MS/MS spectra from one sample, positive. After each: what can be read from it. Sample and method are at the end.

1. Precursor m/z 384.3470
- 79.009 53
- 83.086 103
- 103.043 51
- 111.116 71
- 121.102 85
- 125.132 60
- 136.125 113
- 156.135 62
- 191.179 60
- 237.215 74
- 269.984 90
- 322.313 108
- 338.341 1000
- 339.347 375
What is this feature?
The ion is C23H46NO3+. Retention 465 s.
Peaks:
  83.086 C6H11+
  111.116 C8H15+
  121.102 C9H13+
  125.132 C9H17+
  191.179 C14H23+
  338.341 C22H44NO+

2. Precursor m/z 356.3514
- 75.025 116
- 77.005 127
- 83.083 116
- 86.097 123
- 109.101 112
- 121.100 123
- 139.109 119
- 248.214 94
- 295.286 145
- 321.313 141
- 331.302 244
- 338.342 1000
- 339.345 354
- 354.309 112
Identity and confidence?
The ion is C22H46NO2+. Retention 429 s.
Peaks:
  86.097 C5H12N+
  109.101 C8H13+
  121.100 C9H13+
  321.313 C22H41O+
  338.342 C22H44NO+

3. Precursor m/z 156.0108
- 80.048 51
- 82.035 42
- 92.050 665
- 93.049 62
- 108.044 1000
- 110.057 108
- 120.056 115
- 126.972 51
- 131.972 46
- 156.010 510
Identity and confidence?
The ion is C6H6NO2S+. Retention 182 s.
Peaks:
  80.048 C5H6N+
  92.050 C6H6N+
  108.044 C6H6NO+
  156.010 C6H6NO2S+ precursor

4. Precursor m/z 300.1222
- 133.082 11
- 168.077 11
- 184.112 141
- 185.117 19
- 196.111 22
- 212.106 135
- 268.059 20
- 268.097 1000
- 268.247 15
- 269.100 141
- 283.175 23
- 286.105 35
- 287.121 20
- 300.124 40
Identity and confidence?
Ion C17H18NO4+, likely [M+H]+ of C17H17NO4; structure open. Likely class: Coumarins and derivatives. Retention 284 s.
Peaks:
  184.112 C13H14N+
  212.106 C14H14NO+
  268.097 C16H14NO3+
  300.124 C17H18NO4+ precursor
Ranked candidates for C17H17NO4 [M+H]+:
  COC(=O)c1cc2cc3c4c(c2oc1=O)CCCN4CCC3 (in silico) 0.20
  not listed 0.80

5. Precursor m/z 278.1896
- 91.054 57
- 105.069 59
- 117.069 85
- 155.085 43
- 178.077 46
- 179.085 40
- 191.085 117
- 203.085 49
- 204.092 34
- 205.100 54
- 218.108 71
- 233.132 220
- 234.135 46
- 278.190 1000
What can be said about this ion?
The ion is C20H24N+. Likely class: Dibenzocycloheptenes. Retention 259 s.
Peaks:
  91.054 C7H7+
  105.069 C8H9+
  117.069 C9H9+
  155.085 C12H11+
  178.077 C14H10+•
  179.085 C14H11+
  191.085 C15H11+
  204.092 C16H12+•
  205.100 C16H13+
  218.108 C17H14+•
  233.132 C18H17+
  278.190 C20H24N+ precursor

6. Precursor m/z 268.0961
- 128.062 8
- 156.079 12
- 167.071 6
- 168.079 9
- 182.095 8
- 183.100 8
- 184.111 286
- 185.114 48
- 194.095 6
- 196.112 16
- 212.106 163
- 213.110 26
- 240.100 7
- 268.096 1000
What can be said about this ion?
The ion is C16H14NO3+. Likely class: Coumarins and derivatives. May be an in-source fragment. Retention 306 s.
Peaks:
  184.111 C13H14N+
  196.112 C14H14N+
  212.106 C14H14NO+
  268.096 C16H14NO3+ precursor

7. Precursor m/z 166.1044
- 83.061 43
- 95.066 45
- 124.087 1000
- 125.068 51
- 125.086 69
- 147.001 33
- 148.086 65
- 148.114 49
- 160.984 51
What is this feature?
Unknown. Retention 485 s.

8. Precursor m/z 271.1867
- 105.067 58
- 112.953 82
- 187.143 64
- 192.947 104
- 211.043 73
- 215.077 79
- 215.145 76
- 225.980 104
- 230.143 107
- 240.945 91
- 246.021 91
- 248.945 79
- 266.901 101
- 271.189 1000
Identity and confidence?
Not annotated. Retention 274 s.

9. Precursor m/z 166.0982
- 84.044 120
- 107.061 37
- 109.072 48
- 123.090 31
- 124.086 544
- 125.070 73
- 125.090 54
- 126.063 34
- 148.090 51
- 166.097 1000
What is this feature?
Ion C8H12N3O+, likely [M+H]+ of C8H11N3O; structure open. Likely class: Organonitrogen compounds. Retention 492 s.
Peaks:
  84.044 C4H6NO+
  124.086 C6H10N3+
  125.070 C6H9N2O+
  166.097 C8H12N3O+ precursor
Ranked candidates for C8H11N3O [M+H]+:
  N-(4,6-dimethylpyrimidin-2-yl)acetamide, CC(=O)Nc1nc(C)cc(C)n1 0.05
  N-(2,5-dimethylpyrimidin-4-yl)acetamide, CC(=O)Nc1nc(C)ncc1C (in silico) 0.05
  not listed 0.90

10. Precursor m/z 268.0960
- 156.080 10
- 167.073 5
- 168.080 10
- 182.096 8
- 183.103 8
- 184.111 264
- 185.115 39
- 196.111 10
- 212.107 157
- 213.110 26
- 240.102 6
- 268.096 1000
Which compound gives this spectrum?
The ion is C16H14NO3+. Likely class: Coumarins and derivatives. May be an in-source fragment. Retention 307 s.
Peaks:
  184.111 C13H14N+
  212.107 C14H14NO+
  268.096 C16H14NO3+ precursor

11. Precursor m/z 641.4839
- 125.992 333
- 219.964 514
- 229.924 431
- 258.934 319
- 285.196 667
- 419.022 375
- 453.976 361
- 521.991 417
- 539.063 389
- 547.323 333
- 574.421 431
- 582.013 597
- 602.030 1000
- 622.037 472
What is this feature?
Unassigned. Retention 198 s.

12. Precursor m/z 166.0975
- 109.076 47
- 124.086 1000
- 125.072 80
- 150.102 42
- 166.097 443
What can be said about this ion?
Ion C8H12N3O+, likely [M+H]+ of C8H11N3O; structure open. Retention 436 s.
Peaks:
  109.076 C6H9N2+
  124.086 C6H10N3+
  166.097 C8H12N3O+ precursor
Ranked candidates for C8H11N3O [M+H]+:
  CC(=O)Nc1cc(C)cc(N)n1 (in silico) 0.07
  CC(=O)Nc1ccc(C)c(N)n1 (in silico) 0.03
  CC(=O)Nc1nc(N)ccc1C (in silico) 0.03
  not listed 0.87

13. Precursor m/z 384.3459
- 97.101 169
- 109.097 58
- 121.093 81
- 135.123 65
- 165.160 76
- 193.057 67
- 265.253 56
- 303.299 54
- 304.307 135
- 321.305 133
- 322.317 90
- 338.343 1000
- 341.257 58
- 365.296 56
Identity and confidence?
The ion is C23H46NO3+. Retention 464 s.
Peaks:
  97.101 C7H13+
  265.253 C18H33O+
  338.343 C22H44NO+

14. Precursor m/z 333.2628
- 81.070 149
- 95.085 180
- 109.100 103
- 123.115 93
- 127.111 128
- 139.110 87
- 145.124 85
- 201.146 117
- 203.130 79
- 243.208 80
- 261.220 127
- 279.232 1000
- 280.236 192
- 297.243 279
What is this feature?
Ion C18H37O5+, likely [M+H]+ of C18H36O5; structure open. Likely class: Fatty Acyls. Retention 293 s.
Peaks:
  81.070 C6H9+
  95.085 C7H11+
  109.100 C8H13+
  127.111 C8H15O+
  261.220 C18H29O+
  279.232 C18H31O2+
  297.243 C18H33O3+
Ranked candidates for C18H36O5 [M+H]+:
  10,11,12-trihydroxyoctadecanoic acid, CCCCCCC(O)C(O)C(O)CCCCCCCCC(=O)O 0.09
  9,11,12-trihydroxyoctadecanoic acid, CCCCCCC(O)C(O)CC(O)CCCCCCCC(=O)O 0.04
  9,10,12-trihydroxyoctadecanoic acid, CCCCCCC(O)CC(O)C(O)CCCCCCCC(=O)O 0.04
  Isophloionolic acid, O=C(O)CCCCCCCC(O)C(O)CCCCCCCCO 0.03
  not listed 0.80

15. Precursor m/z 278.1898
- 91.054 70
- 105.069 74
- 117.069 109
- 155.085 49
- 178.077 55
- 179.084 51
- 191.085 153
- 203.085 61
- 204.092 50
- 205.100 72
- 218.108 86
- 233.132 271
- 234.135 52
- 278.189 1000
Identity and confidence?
The ion is C20H24N+. Likely class: Dibenzocycloheptenes. Retention 267 s.
Peaks:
  91.054 C7H7+
  105.069 C8H9+
  117.069 C9H9+
  155.085 C12H11+
  178.077 C14H10+•
  191.085 C15H11+
  204.092 C16H12+•
  205.100 C16H13+
  218.108 C17H14+•
  233.132 C18H17+
  278.189 C20H24N+ precursor

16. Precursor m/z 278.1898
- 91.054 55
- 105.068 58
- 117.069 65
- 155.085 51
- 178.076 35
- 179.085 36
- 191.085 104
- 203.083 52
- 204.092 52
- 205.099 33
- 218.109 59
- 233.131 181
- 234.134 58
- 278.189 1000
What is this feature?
The ion is C20H24N+. Likely class: Dibenzocycloheptenes. Retention 257 s.
Peaks:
  91.054 C7H7+
  117.069 C9H9+
  155.085 C12H11+
  179.085 C14H11+
  191.085 C15H11+
  204.092 C16H12+•
  205.099 C16H13+
  218.109 C17H14+•
  233.131 C18H17+
  278.189 C20H24N+ precursor

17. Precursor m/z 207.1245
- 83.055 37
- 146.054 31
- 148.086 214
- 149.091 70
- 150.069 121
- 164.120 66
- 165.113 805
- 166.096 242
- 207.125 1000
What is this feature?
The ion is C10H15N4O+. Retention 555 s.
Peaks:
  148.086 C8H10N3+
  165.113 C8H13N4+
  166.096 C8H12N3O+
  207.125 C10H15N4O+ precursor

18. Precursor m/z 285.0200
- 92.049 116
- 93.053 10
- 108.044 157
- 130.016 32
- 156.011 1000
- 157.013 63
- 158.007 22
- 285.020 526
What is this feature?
Best structure, with high confidence: Sulfachloropyridazine, Nc1ccc(S(=O)(=O)Nc2ccc(Cl)nn2)cc1 (C10H9ClN4O2S, [M+H]+). Likely class: Benzene and substituted derivatives. Retention 181 s.
Peaks:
  92.049 C6H6N+ (piece *c1ccc(N)cc1)
  108.044 C6H6NO+
  156.011 C6H6NO2S+ (piece *S(=O)(=O)c1ccc(N)cc1)
  285.020 C10H10ClN4O2S+ precursor
Ranked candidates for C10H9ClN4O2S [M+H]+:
  Sulfachloropyridazine, Nc1ccc(S(=O)(=O)Nc2ccc(Cl)nn2)cc1 0.91
  Sulfaclozine, Nc1ccc(S(=O)(=O)Nc2cncc(Cl)n2)cc1 0.04
  not listed 0.05

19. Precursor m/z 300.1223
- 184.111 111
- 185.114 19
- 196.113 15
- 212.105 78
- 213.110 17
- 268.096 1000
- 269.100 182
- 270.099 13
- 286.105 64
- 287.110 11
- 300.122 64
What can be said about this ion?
Ion C17H18NO4+, likely [M+H]+ of C17H17NO4; structure open. Likely class: Coumarins and derivatives. Retention 285 s.
Peaks:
  184.111 C13H14N+
  212.105 C14H14NO+
  268.096 C16H14NO3+
  300.122 C17H18NO4+ precursor
Ranked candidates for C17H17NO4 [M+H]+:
  COC(=O)c1cc2cc3c4c(c2oc1=O)CCCN4CCC3 (in silico) 0.20
  not listed 0.80

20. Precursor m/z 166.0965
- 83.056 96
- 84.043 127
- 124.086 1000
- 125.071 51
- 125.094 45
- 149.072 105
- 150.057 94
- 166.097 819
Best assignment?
Ion C8H12N3O+, likely [M+H]+ of C8H11N3O; structure open. Retention 445 s.
Peaks:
  124.086 C6H10N3+
  125.071 C6H9N2O+
  166.097 C8H12N3O+ precursor
Ranked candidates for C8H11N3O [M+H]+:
  CC(=O)Nc1cnc(C)nc1C (in silico) 0.07
  N-(2,5-dimethylpyrimidin-4-yl)acetamide, CC(=O)Nc1nc(C)ncc1C (in silico) 0.07
  N-(4,6-dimethylpyrimidin-2-yl)acetamide, CC(=O)Nc1nc(C)cc(C)n1 0.06
  1-(4,6-dimethyl-1,3,5-triazin-2-yl)propan-2-one, CC(=O)Cc1nc(C)nc(C)n1 0.06
  N-(2,6-dimethylpyrimidin-4-yl)acetamide, CC(=O)Nc1cc(C)nc(C)n1 (in silico) 0.03
  not listed 0.71

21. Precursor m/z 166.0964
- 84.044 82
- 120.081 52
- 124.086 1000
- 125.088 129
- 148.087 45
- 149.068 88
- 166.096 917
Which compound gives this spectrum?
Ion C8H12N3O+, likely [M+H]+ of C8H11N3O; structure open. Likely class: Organonitrogen compounds. Retention 511 s.
Peaks:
  84.044 C4H6NO+
  124.086 C6H10N3+
  148.087 C8H10N3+
  166.096 C8H12N3O+ precursor
Ranked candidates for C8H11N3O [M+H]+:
  N-(4,6-dimethylpyrimidin-2-yl)acetamide, CC(=O)Nc1nc(C)cc(C)n1 0.05
  N-(2,5-dimethylpyrimidin-4-yl)acetamide, CC(=O)Nc1nc(C)ncc1C (in silico) 0.05
  not listed 0.90

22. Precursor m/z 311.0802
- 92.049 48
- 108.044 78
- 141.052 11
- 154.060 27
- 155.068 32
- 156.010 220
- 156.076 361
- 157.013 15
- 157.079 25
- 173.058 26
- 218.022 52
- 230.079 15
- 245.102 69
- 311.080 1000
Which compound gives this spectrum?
The ion is C12H15N4O4S+. Likely class: Benzene and substituted derivatives. Retention 219 s.
Peaks:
  92.049 C6H6N+
  108.044 C6H6NO+
  154.060 C6H8N3O2+
  156.010 C6H6NO2S+
  156.076 C6H10N3O2+
  218.022 C6H8N3O4S+
  245.102 C12H13N4O2+
  311.080 C12H15N4O4S+ precursor

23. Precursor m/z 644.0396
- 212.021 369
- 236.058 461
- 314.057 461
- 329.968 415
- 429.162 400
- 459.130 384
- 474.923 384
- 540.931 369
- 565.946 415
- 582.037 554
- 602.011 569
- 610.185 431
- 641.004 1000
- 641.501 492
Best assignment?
Unassigned. Retention 199 s.

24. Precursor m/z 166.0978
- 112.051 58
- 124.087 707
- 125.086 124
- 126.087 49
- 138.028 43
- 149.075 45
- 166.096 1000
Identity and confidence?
Ion C8H12N3O+, likely [M+H]+ of C8H11N3O; structure open. Likely class: Organonitrogen compounds. Retention 446 s.
Peaks:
  112.051 C4H6N3O+
  124.087 C6H10N3+
  166.096 C8H12N3O+ precursor
Ranked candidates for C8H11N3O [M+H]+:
  N-(2,5-dimethylpyrimidin-4-yl)acetamide, CC(=O)Nc1nc(C)ncc1C (in silico) 0.08
  N-(2,6-dimethylpyrimidin-4-yl)acetamide, CC(=O)Nc1cc(C)nc(C)n1 (in silico) 0.06
  N-(4,6-dimethylpyrimidin-2-yl)acetamide, CC(=O)Nc1nc(C)cc(C)n1 0.06
  not listed 0.80

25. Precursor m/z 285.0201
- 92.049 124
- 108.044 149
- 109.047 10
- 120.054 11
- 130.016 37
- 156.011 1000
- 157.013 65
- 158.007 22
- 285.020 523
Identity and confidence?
Best structure, with high confidence: Sulfachloropyridazine, Nc1ccc(S(=O)(=O)Nc2ccc(Cl)nn2)cc1 (C10H9ClN4O2S, [M+H]+). Likely class: Benzene and substituted derivatives. Retention 182 s.
Peaks:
  92.049 C6H6N+ (piece *c1ccc(N)cc1)
  108.044 C6H6NO+
  156.011 C6H6NO2S+ (piece *S(=O)(=O)c1ccc(N)cc1)
  285.020 C10H10ClN4O2S+ precursor
Ranked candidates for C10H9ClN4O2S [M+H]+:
  Sulfachloropyridazine, Nc1ccc(S(=O)(=O)Nc2ccc(Cl)nn2)cc1 0.91
  Sulfaclozine, Nc1ccc(S(=O)(=O)Nc2cncc(Cl)n2)cc1 0.04
  not listed 0.05

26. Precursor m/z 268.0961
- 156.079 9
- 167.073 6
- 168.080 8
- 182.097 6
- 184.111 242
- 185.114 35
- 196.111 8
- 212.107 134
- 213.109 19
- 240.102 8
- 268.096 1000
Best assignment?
The ion is C16H14NO3+. Likely class: Coumarins and derivatives. May be an in-source fragment. Retention 308 s.
Peaks:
  184.111 C13H14N+
  212.107 C14H14NO+
  268.096 C16H14NO3+ precursor

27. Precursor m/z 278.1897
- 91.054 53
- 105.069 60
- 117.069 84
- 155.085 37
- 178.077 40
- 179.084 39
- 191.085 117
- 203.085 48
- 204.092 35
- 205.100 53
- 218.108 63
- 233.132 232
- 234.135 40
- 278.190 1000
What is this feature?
The ion is C20H24N+. Likely class: Dibenzocycloheptenes. Retention 260 s.
Peaks:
  91.054 C7H7+
  105.069 C8H9+
  117.069 C9H9+
  155.085 C12H11+
  178.077 C14H10+•
  179.084 C14H11+
  191.085 C15H11+
  204.092 C16H12+•
  205.100 C16H13+
  218.108 C17H14+•
  233.132 C18H17+
  278.190 C20H24N+ precursor

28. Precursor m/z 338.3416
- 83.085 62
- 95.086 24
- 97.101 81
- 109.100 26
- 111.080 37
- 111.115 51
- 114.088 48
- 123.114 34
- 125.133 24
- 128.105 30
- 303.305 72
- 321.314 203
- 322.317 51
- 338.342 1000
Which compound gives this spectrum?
Ion C22H44NO+, likely [M+H]+ of C22H43NO; structure open. Likely class: Fatty Acyls. Retention 505 s.
Peaks:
  83.085 C6H11+
  95.086 C7H11+
  97.101 C7H13+
  109.100 C8H13+
  111.080 C7H11O+
  125.133 C9H17+
  303.305 C22H39+
  321.314 C22H41O+
  338.342 C22H44NO+ precursor

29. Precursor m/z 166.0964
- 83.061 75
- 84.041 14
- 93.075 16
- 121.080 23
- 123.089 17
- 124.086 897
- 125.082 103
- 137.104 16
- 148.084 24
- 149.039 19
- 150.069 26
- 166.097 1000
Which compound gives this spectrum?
Ion C8H12N3O+, likely [M+H]+ of C8H11N3O; structure open. Retention 612 s.
Peaks:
  83.061 C4H7N2+
  124.086 C6H10N3+
  166.097 C8H12N3O+ precursor

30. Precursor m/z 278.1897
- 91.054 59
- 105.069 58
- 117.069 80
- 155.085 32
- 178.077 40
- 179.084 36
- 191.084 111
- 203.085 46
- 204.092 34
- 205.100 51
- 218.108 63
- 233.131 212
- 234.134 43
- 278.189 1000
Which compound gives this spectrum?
The ion is C20H24N+. Likely class: Dibenzocycloheptenes. Retention 258 s.
Peaks:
  91.054 C7H7+
  105.069 C8H9+
  117.069 C9H9+
  155.085 C12H11+
  178.077 C14H10+•
  179.084 C14H11+
  191.084 C15H11+
  204.092 C16H12+•
  205.100 C16H13+
  218.108 C17H14+•
  233.131 C18H17+
  278.189 C20H24N+ precursor

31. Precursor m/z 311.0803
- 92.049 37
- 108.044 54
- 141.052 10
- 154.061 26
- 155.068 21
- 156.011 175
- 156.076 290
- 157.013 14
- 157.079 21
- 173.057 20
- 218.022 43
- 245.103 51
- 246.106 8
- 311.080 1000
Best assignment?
C12H14N4O4S, seen as [M+H]+. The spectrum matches Sulfadimethoxine, COc1cc(NS(=O)(=O)c2ccc(N)cc2)nc(OC)n1 (MSI level 2). The spectrum does not separate it from Sulfadoxine (COc1ncnc(NS(=O)(=O)c2ccc(N)cc2)c1OC). (Benzene and substituted derivatives). Retention 217 s.
Peaks:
  92.049 C6H6N+
  108.044 C6H6NO+
  154.061 C6H8N3O2+
  156.011 C6H6NO2S+
  156.076 C6H10N3O2+
  218.022 C6H8N3O4S+
  245.103 C12H13N4O2+
  311.080 C12H15N4O4S+ precursor

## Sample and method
Study organism: Homo sapiens
Mass spectrometer: maXis
Study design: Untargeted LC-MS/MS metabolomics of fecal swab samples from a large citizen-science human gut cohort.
Dataset: AmericanGut3K dataset
MassIVE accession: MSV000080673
